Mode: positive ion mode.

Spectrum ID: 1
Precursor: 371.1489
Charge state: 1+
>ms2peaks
89.0597 (31)
107.0490 (12) [C7H7O+]
133.0858 (16)
161.0596 (13) [C10H9O2+]
167.0702 (100) [C9H11O3+]
175.0752 (22) [C11H11O2+]
187.0752 (32) [C12H11O2+]
191.0701 (8) [C11H11O3+]
199.0751 (9) [C13H11O2+]
249.0907 (6) [C17H13O2+]
281.1165 (12) [C18H17O3+ loss of C3H6O3]
309.1110 (11) [C19H17O4+ loss of C2H6O2]
321.1114 (6) [C20H17O4+ loss of CH6O2]
341.1383 (10) [C20H21O5+ loss of CH2O]
END
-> Best ion formula, uncertain: C21H23O6+. Observed at 151 s.

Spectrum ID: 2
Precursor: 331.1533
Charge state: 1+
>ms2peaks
119.0490 (11) [C8H7O+]
137.0596 (53) [C8H9O2+]
149.0598 (14) [C9H9O2+]
151.0753 (100) [C9H11O2+]
157.0648 (11) [C11H9O+]
163.0753 (24) [C10H11O2+]
189.0909 (34) [C12H13O2+]
195.0804 (14) [C14H11O+]
227.1066 (32) [C15H15O2+]
253.0856 (11) [C16H13O3+ loss of C3H10O2]
253.1220 (14) [C17H17O2+ loss of C2H6O3]
255.1013 (32) [C16H15O3+ loss of C3H8O2]
285.1114 (18) [C17H17O4+ loss of C2H6O]
287.1271 (33) [C17H19O4+ loss of C2H4O]
END
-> Composition C19H23O5+; not identified further. Observed at 137 s.

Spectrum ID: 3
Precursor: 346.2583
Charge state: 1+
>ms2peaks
59.0496 (51) [C3H7O+]
60.0448 (100)
71.0494 (19) [C4H7O+]
95.0855 (18) [C7H11+]
97.1012 (18) [C7H13+]
99.0440 (23) [C5H7O2+]
107.0855 (44) [C8H11+]
125.0961 (57) [C8H13O+]
127.0753 (24) [C7H11O2+]
130.1226 (36)
143.1066 (42) [C8H15O2+]
211.1329 (28)
293.2123 (19) [C18H29O3+ loss of 2 H2O + NH3]
346.2611 (19) [C18H36NO5+ precursor]
END
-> Best ion formula, uncertain: C18H36NO5+. Observed at 152 s.

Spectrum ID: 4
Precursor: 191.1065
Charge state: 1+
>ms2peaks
97.0284 (44) [C5H5O2+ loss of C7H10]
105.0699 (27) [C8H9+ loss of C4H6O2]
107.0491 (31) [C7H7O+ loss of C5H8O]
127.0389 (15)
131.0855 (33) [C10H11+ loss of C2H4O2]
133.0647 (100) [C9H9O+ loss of C3H6O]
133.1011 (54) [C10H13+ loss of C2H2O2]
145.1011 (37) [C11H13+ loss of CH2O2]
149.0961 (27) [C10H13O+ loss of C2H2O]
163.0756 (15) [C10H11O2+ loss of C2H4]
163.1118 (36) [C11H15O+ loss of CO]
173.0962 (36) [C12H13O+ loss of H2O]
173.1324 (19)
191.1065 (60) [C12H15O2+ precursor]
END
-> Composition C12H15O2+; not identified further. Observed at 144 s.

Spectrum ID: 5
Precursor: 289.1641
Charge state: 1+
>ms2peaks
93.0699 (25) [C7H9+]
97.0648 (22) [C6H9O+]
109.0647 (25) [C7H9O+]
121.0648 (77) [C8H9O+]
139.0754 (24) [C8H11O2+]
147.1168 (36) [C11H15+]
175.1117 (30) [C12H15O+]
189.1273 (20) [C13H17O+]
193.1223 (33) [C12H17O2+ loss of C2H8O4]
199.1116 (32) [C14H15O+ loss of H10O5]
211.1328 (28) [C12H19O3+ loss of C2H6O3]
217.1224 (100) [C14H17O2+ loss of H8O4]
235.1328 (60) [C14H19O3+ loss of 3 H2O]
253.1433 (28) [C14H21O4+ loss of 2 H2O]
END
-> C14H25O6+; most likely C14H24O6 as [M+H]+. No structure assigned. Observed at 138 s.
Structure candidates for C14H24O6 [M+H]+, most likely first: 3,10-dihydroxy-4,9-dimethyldodec-6-enedioic acid, CC(CC=CCC(C)C(O)CC(=O)O)C(O)CC(=O)O: 30%; other: 70%

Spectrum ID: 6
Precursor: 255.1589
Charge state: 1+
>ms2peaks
71.0494 (8) [C4H7O+]
86.0601 (6)
87.0441 (19) [C4H7O2+]
89.0597 (7)
95.0855 (9) [C7H11+]
107.0855 (8) [C8H11+]
123.0804 (12) [C8H11O+]
141.0910 (28) [C8H13O2+]
151.0754 (11) [C9H11O2+]
169.0859 (100) [C9H13O3+ loss of C5H10O]
192.1381 (7)
209.1535 (18) [C13H21O2+ loss of CH2O2]
220.1333 (11)
255.1595 (8) [C14H23O4+ precursor]
END
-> Composition C14H23O4+; not identified further. Observed at 158 s.

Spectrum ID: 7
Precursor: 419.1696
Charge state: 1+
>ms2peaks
107.0491 (10) [C7H7O+]
145.0648 (7) [C10H9O+]
159.0804 (7)
167.0703 (61) [C9H11O3+]
173.0597 (22) [C11H9O2+]
205.0859 (32) [C12H13O3+]
217.0860 (27) [C13H13O3+]
247.0963 (14) [C14H15O4+]
315.0855 (49) [C17H15O6+]
330.1094 (100) [C18H18O6+•]
331.1139 (12)
343.1177 (8) [C19H19O6+ loss of C3H8O2]
351.1228 (10) [C21H19O5+ loss of CH8O3]
383.1488 (16)
END
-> Formula C22H26O8, ion [M+H]+. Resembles syringaresinol (COc1cc(C2OCC3C(c4cc(OC)c(O)c(OC)c4)OCC23)cc(OC)c1O) but not peak for peak; possibly an isomer. Belongs to Lignans, neolignans and related compounds / Furanoid lignans. Observed at 136 s.

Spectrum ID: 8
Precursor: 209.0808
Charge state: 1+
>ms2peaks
55.0183 (92) [C3H3O+]
93.0699 (15) [C7H9+]
103.0542 (25) [C8H7+]
106.0413 (12)
121.0648 (45) [C8H9O+ loss of C3H4O3]
131.0491 (22) [C9H7O+ loss of C2H6O3]
145.0284 (38) [C9H5O2+ loss of C2H8O2]
149.0597 (66) [C9H9O2+ loss of C2H4O2]
153.0546 (16) [C8H9O3+ loss of C3H4O]
163.0753 (13)
177.0546 (100) [C10H9O3+ feruloyl acylium]
181.0858 (16)
191.0702 (51) [C11H11O3+ loss of H2O]
209.0808 (62) [C11H13O4+ precursor]
END
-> Sinapaldehyde, C11H12O4, [M+H]+, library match (level 2). SMILES c1c(C=CC=O)cc(OC)c(O)c1OC. (Phenols). Observed at 139 s.

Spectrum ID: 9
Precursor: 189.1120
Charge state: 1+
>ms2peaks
55.0547 (17) [C4H7+]
69.0701 (14) [C5H9+]
83.0856 (100) [C6H11+]
93.0698 (5) [C7H9+ loss of C2H8O4]
95.0855 (4) [C7H11+ loss of C2H6O4]
111.0804 (58) [C7H11O+ loss of C2H6O3]
121.0647 (3)
129.0909 (5) [C7H13O2+ loss of C2H4O2]
139.0753 (24) [C8H11O2+ loss of CH6O2]
143.1066 (9) [C8H15O2+ loss of CH2O2]
157.0860 (23) [C8H13O3+ loss of CH4O]
189.1120 (27) [C9H17O4+ precursor]
END
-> Composition C9H17O4+; not identified further. May be an in-source fragment. Observed at 156 s.

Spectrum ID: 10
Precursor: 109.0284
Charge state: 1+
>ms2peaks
53.0391 (11) [C4H5+ loss of C2O2]
67.0545 (15)
81.0336 (100) [C5H5O+ loss of CO]
81.0699 (6)
86.0065 (4)
87.0041 (35)
96.0093 (3)
109.0284 (33) [C6H5O2+ precursor]
END
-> Composition C6H5O2+; not identified further. May be an in-source fragment. Observed at 143 s.

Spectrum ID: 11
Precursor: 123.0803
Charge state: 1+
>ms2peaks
56.9652 (21)
67.0545 (6) [C5H7+ loss of C3H4O]
70.0128 (11)
79.0180 (70) [C5H3O+ loss of C3H8]
79.0543 (100) [C6H7+ loss of C2H4O]
80.0576 (4)
81.0699 (6) [C6H9+ loss of C2H2O]
88.0231 (34)
95.0491 (11) [C6H7O+ loss of C2H4]
95.0854 (9) [C7H11+ loss of CO]
104.0705 (4)
105.0334 (18)
123.0803 (24) [C8H11O+ precursor]
END
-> C8H11O+; most likely C8H10O as [M+H]+. No structure assigned. Observed at 149 s.

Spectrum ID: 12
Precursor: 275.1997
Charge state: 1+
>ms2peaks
95.0855 (51) [C7H11+]
99.0440 (59) [C5H7O2+]
105.0699 (54) [C8H9+]
107.0855 (58) [C8H11+]
109.1012 (54) [C8H13+]
119.0855 (68) [C9H11+]
123.0803 (75) [C8H11O+]
133.1011 (72) [C10H13+]
135.0803 (76) [C9H11O+]
135.1168 (53) [C10H15+]
147.1167 (65) [C11H15+]
149.0963 (82) [C10H13O+]
177.1145 (70)
275.2021 (100) [C18H27O2+ precursor]
END
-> Composition C18H27O2+; not identified further. Observed at 153 s.

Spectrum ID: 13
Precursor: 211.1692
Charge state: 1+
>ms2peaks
69.0702 (14) [C5H9+]
81.0700 (16) [C6H9+]
95.0855 (35) [C7H11+]
107.0855 (21) [C8H11+]
109.1012 (100) [C8H13+]
119.0855 (28)
123.0804 (15) [C8H11O+ loss of C5H12O]
133.1011 (26) [C10H13+ loss of C3H10O2]
135.1168 (89) [C10H15+ loss of C3H8O2]
137.0960 (20) [C9H13O+ loss of C4H10O]
151.1481 (15) [C11H19+ loss of C2H4O2]
167.0703 (22)
175.1481 (30) [C13H19+ loss of 2 H2O]
193.1581 (21) [C13H21O+ loss of H2O]
END
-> Composition C13H23O2+; not identified further. Observed at 139 s.

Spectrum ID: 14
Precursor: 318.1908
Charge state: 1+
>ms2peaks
71.0494 (24) [C4H7O+]
83.0493 (10) [C5H7O+]
93.0698 (9) [C7H9+]
95.0856 (9) [C7H11+]
99.0440 (100) [C5H7O2+]
101.0597 (12) [C5H9O2+]
123.0804 (15) [C8H11O+]
125.0597 (17) [C7H9O2+]
137.0961 (13) [C9H13O+]
165.0910 (41) [C10H13O2+]
167.0338 (9) [C8H7O4+]
176.1183 (17)
183.1016 (39) [C10H15O3+]
283.1535 (40) [C15H23O5+ loss of H2O + NH3]
END
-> C15H28NO6+; most likely C15H24O6 as [M+NH4]+. No structure assigned. Observed at 142 s.

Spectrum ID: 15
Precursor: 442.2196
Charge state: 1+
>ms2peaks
60.0812 (5) [C3H10N+]
86.0965 (21) [C5H12N+]
104.1069 (100) [C5H14NO+]
124.9997 (7) [C2H6O4P+]
125.0961 (4)
184.0733 (95) [C5H15NO4P+]
424.2091 (5) [C18H35NO8P+ loss of H2O]
442.2187 (15) [C18H37NO9P+ precursor]
END
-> C18H37NO9P+; most likely C18H36NO9P as [M+H]+. No structure assigned. Class: Glycerophospholipids. Observed at 138 s.

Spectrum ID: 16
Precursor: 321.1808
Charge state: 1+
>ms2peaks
55.0547 (9) [C4H7+]
83.0856 (18) [C6H11+]
108.0807 (54) [C7H10N+]
126.0913 (43) [C7H12NO+]
136.0756 (18) [C8H10NO+]
150.0913 (75) [C9H12NO+]
168.1019 (100) [C9H14NO2+]
178.0862 (58) [C10H12NO2+]
196.0967 (26) [C10H14NO3+]
233.1650 (7) [C14H21N2O+ loss of C3H4O3]
275.1750 (38) [C16H23N2O2+ loss of CH2O2]
285.1593 (5) [C17H21N2O2+ loss of 2 H2O]
293.1852 (8) [C16H25N2O3+ loss of CO]
303.1695 (30) [C17H23N2O3+ loss of H2O]
END
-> C17H25N2O4+; most likely C17H24N2O4 as [M+H]+. No structure assigned. Observed at 155 s.

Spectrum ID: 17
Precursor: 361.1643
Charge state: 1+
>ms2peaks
59.0496 (50) [C3H7O+]
99.0440 (38) [C5H7O2+]
107.0854 (24) [C8H11+]
109.0647 (23) [C7H9O+]
125.0961 (34) [C8H13O+]
137.0597 (25) [C8H9O2+]
151.0754 (27) [C9H11O2+]
163.0753 (28) [C10H11O2+]
167.0703 (77) [C9H11O3+]
181.0858 (100) [C10H13O3+]
189.0909 (58) [C12H13O2+]
285.1111 (30) [C17H17O4+ loss of C3H8O2]
307.1890 (24)
361.1652 (24) [C20H25O6+ precursor]
END
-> Composition C20H25O6+; not identified further. Observed at 152 s.

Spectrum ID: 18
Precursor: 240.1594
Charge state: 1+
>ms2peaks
73.0286 (10) [C3H5O2+]
84.0444 (12) [C4H6NO+]
86.0601 (16) [C4H8NO+]
87.0440 (18) [C4H7O2+]
89.0597 (45)
98.0600 (6) [C5H8NO+]
133.0858 (18)
137.0960 (7) [C9H13O+]
154.1226 (71) [C9H16NO+ loss of C4H6O2]
166.0861 (12) [C9H12NO2+ loss of C4H10O]
194.1538 (32) [C12H20NO+ loss of CH2O2]
195.1225 (8)
222.1488 (100) [C13H20NO2+ loss of H2O]
240.1591 (53) [C13H22NO3+ precursor]
END
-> C13H22NO3+; most likely C13H21NO3 as [M+H]+. No structure assigned. Observed at 155 s.

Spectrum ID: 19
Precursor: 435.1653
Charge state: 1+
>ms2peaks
107.0491 (27) [C7H7O+]
139.0502 (9)
167.0703 (92) [C9H11O3+]
173.0597 (6) [C11H9O2+]
181.0495 (100) [C9H9O4+]
187.0753 (11) [C12H11O2+]
201.0545 (8) [C12H9O3+]
205.0859 (7) [C12H13O3+]
221.0807 (9) [C12H13O4+]
233.0807 (51) [C13H13O4+]
235.0963 (5) [C13H15O4+]
263.0911 (8) [C14H15O5+]
387.1439 (6) [C21H23O7+ loss of CH4O2]
417.1544 (18) [C22H25O8+ loss of H2O]
END
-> C22H27O9+; most likely C22H26O9 as [M+H]+. No structure assigned. Observed at 145 s.
Structure candidates for C22H26O9 [M+H]+, most likely first: Ciwujiatone, COc1cc(C(=O)C2COC(c3cc(OC)c(O)c(OC)c3)C2CO)cc(OC)c1O: 45%; COc1cc(C2OCC3C2COC3(O)c2cc(OC)c(O)c(OC)c2)cc(OC)c1O (in silico): 3%; other: 52%

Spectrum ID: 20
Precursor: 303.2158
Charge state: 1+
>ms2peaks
71.0494 (21) [C4H7O+]
97.0648 (43) [C6H9O+]
107.0856 (19) [C8H11+]
111.0805 (20) [C7H11O+]
127.1117 (36) [C8H15O+]
137.0597 (56) [C8H9O2+]
142.1228 (27)
151.1117 (29) [C10H15O+]
155.1067 (30) [C9H15O2+]
163.1118 (80) [C11H15O+]
165.1275 (25) [C11H17O+]
181.1223 (93)
249.1847 (100) [C16H25O2+ loss of 3 H2O]
267.1950 (77) [C16H27O3+ loss of 2 H2O]
END
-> C16H31O5+; most likely C16H30O5 as [M+H]+. No structure assigned. Observed at 146 s.

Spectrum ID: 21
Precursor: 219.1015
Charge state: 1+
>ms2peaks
87.0440 (45) [C4H7O2+]
123.0803 (39) [C8H11O+ loss of C5H4O2]
131.0854 (25) [C10H11+ loss of C3H4O3]
141.0697 (15) [C11H9+ loss of C2H6O3]
151.0753 (85) [C9H11O2+ loss of C4H4O]
152.0787 (16)
157.0647 (15) [C11H9O+ loss of C2H6O2]
159.0804 (27) [C11H11O+ loss of C2H4O2]
169.0646 (12) [C12H9O+ loss of CH6O2]
174.0674 (38) [C11H10O2+•]
183.1015 (26)
189.0908 (100) [C12H13O2+ loss of CH2O]
201.0908 (39) [C13H13O2+ loss of H2O]
219.1015 (100) [C13H15O3+ precursor]
END
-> Composition C13H15O3+; not identified further. Observed at 150 s.

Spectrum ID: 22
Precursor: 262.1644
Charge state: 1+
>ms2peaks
67.0545 (7) [C5H7+]
81.0700 (6) [C6H9+]
109.1012 (11) [C8H13+]
111.0440 (26) [C6H7O2+]
121.1011 (7) [C9H13+]
123.1167 (7) [C9H15+]
153.1273 (11) [C10H17O+]
163.1117 (31) [C11H15O+ loss of CH9NO4]
173.0959 (8) [C12H13O+ loss of H11NO4]
181.1222 (43) [C11H17O2+ loss of CH7NO3]
191.1065 (61) [C12H15O2+ loss of H9NO3]
209.1171 (18) [C12H17O3+ loss of 2 H2O + NH3]
227.1278 (100) [C12H19O4+ loss of H2O + NH3]
228.1308 (7)
END
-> C12H24NO5+; most likely C12H20O5 as [M+NH4]+. No structure assigned. Observed at 151 s.
Structure candidates for C12H20O5 [M+NH4]+, most likely first: 4-Oxododecanedioic acid, O=C(O)CCCCCCCC(=O)CCC(=O)O: 30%; 6-Oxododecanedioic acid, O=C(O)CCCCCC(=O)CCCCC(=O)O: 4%; other: 66%

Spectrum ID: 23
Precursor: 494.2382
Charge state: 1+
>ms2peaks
107.0491 (100) [C7H7O+]
133.0647 (66) [C9H9O+]
149.0597 (8) [C9H9O2+]
165.0910 (4) [C10H13O2+]
177.0909 (12) [C11H13O2+]
191.1065 (12) [C12H15O2+]
297.1477 (17) [C19H21O3+]
315.1583 (3) [C19H23O4+]
END
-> [M+NH4]+, C25H32O9, O=C(CCc1ccc(O)cc1)CC(CCc1ccc(O)cc1)OC1OC(CO)C(O)C(O)C1O, 1,7-bis(4-hydroxyphenyl)-5-[(2R,3R,4S,5S,6R)-3,4,5-trihydroxy-6-(hydroxymethyl)oxan-2-yl]oxyheptan-3-one [level 2] No standard was run, so an isomer is possible. Class: Phenylpropanoids and polyketides > Diarylheptanoids. Observed at 144 s.

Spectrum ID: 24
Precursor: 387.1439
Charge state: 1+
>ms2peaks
89.0597 (15) [C4H9O2+]
105.0698 (16) [C8H9+]
121.0647 (13) [C8H9O+]
131.0491 (13) [C9H7O+]
133.0647 (39) [C9H9O+]
149.0597 (73) [C9H9O2+]
161.0597 (40) [C10H9O2+]
163.0390 (12) [C9H7O3+]
167.0702 (16) [C9H11O3+]
177.0546 (100) [C10H9O3+]
179.0702 (16) [C10H11O3+]
192.0780 (22) [C11H12O3+•]
193.0495 (14) [C10H9O4+]
207.0651 (23) [C11H11O4+]
END
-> Composition C21H23O7+; not identified further. Observed at 154 s.

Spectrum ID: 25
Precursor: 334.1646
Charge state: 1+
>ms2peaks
107.0491 (29) [C7H7O+]
133.0648 (54) [C9H9O+]
137.0597 (4)
145.0648 (10) [C10H9O+]
161.0597 (6) [C10H9O2+]
167.0703 (5) [C9H11O3+]
178.0863 (3)
179.0701 (3)
187.0753 (25) [C12H11O2+]
205.0859 (13) [C12H13O3+]
239.1065 (5) [C16H15O2+ loss of C2H9NO3]
263.1063 (18) [C18H15O2+ loss of H9NO3]
281.1167 (100) [C18H17O3+ loss of 2 H2O + NH3]
282.1200 (8)
END
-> C18H24NO5+; most likely C18H20O5 as [M+NH4]+. No structure assigned. Observed at 139 s.

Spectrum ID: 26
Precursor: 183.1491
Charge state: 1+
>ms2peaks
57.0703 (16) [C4H9+]
71.0494 (16) [C4H7O+]
72.0810 (100) [C4H10N+]
81.0700 (24) [C6H9+]
95.0491 (36) [C6H7O+ loss of C4H12N2]
95.0855 (50) [C7H11+ loss of C3H8N2O]
99.0440 (16)
109.1011 (31) [C8H13+ loss of C2H6N2O]
113.9636 (30)
123.0440 (37)
123.0803 (23) [C8H11O+ loss of C2H8N2]
137.0961 (23) [C9H13O+ loss of CH6N2]
137.1324 (49)
165.0910 (22)
END
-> C10H19N2O+; most likely C10H18N2O as [M+H]+. No structure assigned. Observed at 152 s.

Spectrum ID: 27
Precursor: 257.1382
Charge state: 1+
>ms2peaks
67.0545 (15) [C5H7+]
89.0598 (14) [C4H9O2+]
91.0542 (14) [C7H7+]
93.0699 (21) [C7H9+]
95.0855 (60) [C7H11+]
109.1012 (48) [C8H13+]
119.0856 (39) [C9H11+]
125.0961 (23) [C8H13O+]
137.0961 (100) [C9H13O+]
143.1067 (44) [C8H15O2+]
155.1066 (13) [C9H15O2+]
165.0911 (16) [C10H13O2+ loss of C3H8O3]
239.1279 (25) [C13H19O4+ loss of H2O]
257.1382 (36) [C13H21O5+ precursor]
END
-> Composition C13H21O5+; not identified further. Observed at 145 s.

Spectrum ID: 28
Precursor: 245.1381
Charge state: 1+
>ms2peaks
55.0547 (18) [C4H7+]
57.0339 (12) [C3H5O+]
69.0701 (13) [C5H9+]
83.0856 (100) [C6H11+]
93.0699 (11) [C7H9+]
95.0855 (9) [C7H11+]
111.0804 (69) [C7H11O+]
121.1011 (12) [C9H13+]
139.0753 (27) [C8H11O2+]
157.0860 (41) [C8H13O3+ loss of C4H8O2]
175.0965 (43) [C8H15O4+ loss of C4H6O]
189.1120 (39) [C9H17O4+ loss of C3H4O]
198.1852 (15)
245.1380 (50) [C12H21O5+ precursor]
END
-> C12H21O5+; most likely C12H20O5 as [M+H]+. No structure assigned. Observed at 142 s.

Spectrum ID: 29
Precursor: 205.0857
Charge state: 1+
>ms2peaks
60.0448 (10)
96.0443 (3)
114.0549 (3)
115.0541 (11) [C9H7+ loss of C3H6O3]
117.0698 (44) [C9H9+ loss of C3H4O3]
131.0491 (6) [C9H7O+ loss of C3H6O2]
145.0647 (100) [C10H9O+ loss of C2H4O2]
146.0681 (5)
155.0603 (11)
161.0597 (6) [C10H9O2+ loss of C2H4O]
173.0597 (80) [C11H9O2+ loss of CH4O]
174.0629 (4)
190.0623 (14) [C11H10O3+•]
205.0859 (19) [C12H13O3+ precursor]
END
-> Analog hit: Sinapyl alcohol | COc1cc(C=CCO)cc(OC)c1O | [M+H-H2O]+ | delta +12.0000 | +C. That gives C12H13O3+. The scaffold is a hypothesis. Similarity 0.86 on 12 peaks. Observed at 136 s.

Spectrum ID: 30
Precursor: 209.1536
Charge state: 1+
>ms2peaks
71.0494 (30) [C4H7O+]
83.0492 (24) [C5H7O+]
93.0699 (56) [C7H9+]
99.0440 (100) [C5H7O2+]
99.0804 (81) [C6H11O+]
107.0855 (29) [C8H11+]
109.1012 (87) [C8H13+]
127.0753 (30) [C7H11O2+ loss of C6H10]
133.1012 (46) [C10H13+ loss of C3H8O2]
149.0598 (28)
151.1117 (26) [C10H15O+ loss of C3H6O]
153.0910 (71) [C9H13O2+ loss of C4H8]
165.1274 (77) [C11H17O+ loss of C2H4O]
209.1528 (41) [C13H21O2+ precursor]
END
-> Composition C13H21O2+; not identified further. Observed at 157 s.

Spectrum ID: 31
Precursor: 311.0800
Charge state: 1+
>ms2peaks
92.0494 (21) [C6H6N+]
108.0443 (33) [C6H6NO+]
154.0611 (3) [C6H8N3O2+]
155.0689 (5)
156.0114 (65) [C6H6NO2S+]
156.0768 (76) [C6H10N3O2+]
173.0583 (3)
218.0231 (12) [C6H8N3O4S+ loss of C6H7N]
230.0794 (3)
245.1031 (19) [C12H13N4O2+ loss of H2O2S]
311.0801 (100) [C12H15N4O4S+ precursor]
END
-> Putatively Sulfadimethoxine (C12H14N4O4S, [M+H]+): COc1cc(NS(=O)(=O)c2ccc(N)cc2)nc(OC)n1 Could also be Sulfadoxine (COc1ncnc(NS(=O)(=O)c2ccc(N)cc2)c1OC). Observed at 157 s.

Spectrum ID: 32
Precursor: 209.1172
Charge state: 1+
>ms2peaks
55.0183 (40) [C3H3O+]
67.0545 (55) [C5H7+]
81.0336 (81) [C5H5O+]
81.0700 (49) [C6H9+]
91.0542 (41) [C7H7+]
93.0699 (56) [C7H9+]
106.0413 (47) [C7H6O+•]
107.0492 (51) [C7H7O+]
121.0648 (74) [C8H9O+ loss of C4H8O2]
121.1011 (55) [C9H13+ loss of C3H4O3]
145.1009 (49) [C11H13+ loss of CH2O2 + H2O]
149.0597 (100) [C9H9O2+ loss of C3H8O]
163.1117 (41) [C11H15O+ loss of CH2O2]
177.0546 (59)
END
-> Composition C12H17O3+; not identified further. Observed at 143 s.

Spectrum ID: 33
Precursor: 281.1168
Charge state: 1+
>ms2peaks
107.0491 (100) [C7H7O+]
121.0648 (4) [C8H9O+]
133.0648 (49) [C9H9O+]
145.0647 (12) [C10H9O+]
147.0804 (18) [C10H11O+]
161.0597 (11)
161.0961 (8) [C11H13O+]
187.0754 (17)
187.1116 (18)
239.1066 (5)
263.1067 (13) [C18H15O2+ loss of H2O]
263.2110 (3)
281.1165 (54) [C18H17O3+ precursor]
END
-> Level 3: related to the [M+H-H2O]+ ion of Enterodiol, OCC(Cc1cccc(O)c1)C(CO)Cc1cccc(O)c1, with -H4 (-4.0313 Da). That gives C18H17O3+. The formula is firmer than the structure. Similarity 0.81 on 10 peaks. Observed at 140 s.

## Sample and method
Source given for the study: environmental samples
Mass spectrometer: Q Exactive
Preparation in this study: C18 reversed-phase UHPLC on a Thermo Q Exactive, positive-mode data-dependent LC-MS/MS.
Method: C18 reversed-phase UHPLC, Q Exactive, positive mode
Title: EMP 500 Metabolomics
